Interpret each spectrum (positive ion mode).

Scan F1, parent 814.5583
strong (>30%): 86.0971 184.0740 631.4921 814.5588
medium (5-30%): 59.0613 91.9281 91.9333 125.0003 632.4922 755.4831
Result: Ion formula C42H82NNaO10P+; adduct and structure open. Class: Glycerophospholipids. Estimated probability 0.99. RT 6.6 min.
Peak formulas, by exact mass: m/z 86.0971 C5H12N+; m/z 632.4922 C36H67NNaO6+ loss of C6H15O4P; m/z 755.4831 C39H73NaO10P+ loss of C3H9N; m/z 814.5588 C42H82NNaO10P+ (precursor)

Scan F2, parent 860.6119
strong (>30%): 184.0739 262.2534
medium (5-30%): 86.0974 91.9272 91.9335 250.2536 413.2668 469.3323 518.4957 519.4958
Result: phosphatidylcholine; PC 42:7; C50H86NO8P; [M+H]+. RT 10.3 min.
Peak formulas, by exact mass: m/z 86.0974 C5H12N+; m/z 250.2536 C17H32N+; m/z 262.2534 C18H32N+; m/z 413.2668 C19H42O7P+; m/z 518.4957 C34H64NO2+

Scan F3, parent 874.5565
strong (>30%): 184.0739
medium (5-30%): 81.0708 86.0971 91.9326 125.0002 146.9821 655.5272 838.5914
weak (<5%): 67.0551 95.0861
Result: Ion formula C47H82NNaO10P+; adduct and structure open. Class: Glycerophospholipids. Another ion of the same compound would help confirm this. Estimated probability 0.93. RT 12.0 min.
Peak formulas, by exact mass: m/z 81.0708 C6H9+; m/z 86.0971 C5H12N+; m/z 146.9821 C2H5NaO4P+

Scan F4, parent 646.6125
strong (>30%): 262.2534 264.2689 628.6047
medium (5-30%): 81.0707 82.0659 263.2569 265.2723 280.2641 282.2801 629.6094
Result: ceramide; Cer 42:3;O2; C42H79NO3; [M+H]+. Sum composition; the individual chains are not resolved. RT 14.1 min.
Peak formulas, by exact mass: m/z 81.0707 C6H9+; m/z 82.0659 C5H8N+; m/z 262.2534 C18H32N+; m/z 264.2689 C18H34N+; m/z 280.2641 C18H34NO+; m/z 282.2801 C18H36NO+; m/z 628.6047 C42H78NO2+ loss of H2O

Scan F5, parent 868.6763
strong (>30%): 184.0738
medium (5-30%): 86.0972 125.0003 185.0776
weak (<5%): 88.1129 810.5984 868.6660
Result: [M+H]+ of PC 42:3, C50H94NO8P (rule-based lipid annotation). Only the total of carbons and double bonds is known. RT 14.3 min.
Peak formulas, by exact mass: m/z 86.0972 C5H12N+; m/z 125.0003 C2H6O4P+

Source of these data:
Organism: Homo sapiens
Acquired on: Q-Exactive
Preparation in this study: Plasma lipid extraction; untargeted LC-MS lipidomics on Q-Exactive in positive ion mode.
Method: positive mode LC-MS, Q-Exactive
Material: plasma
Clinical group: normal control
Data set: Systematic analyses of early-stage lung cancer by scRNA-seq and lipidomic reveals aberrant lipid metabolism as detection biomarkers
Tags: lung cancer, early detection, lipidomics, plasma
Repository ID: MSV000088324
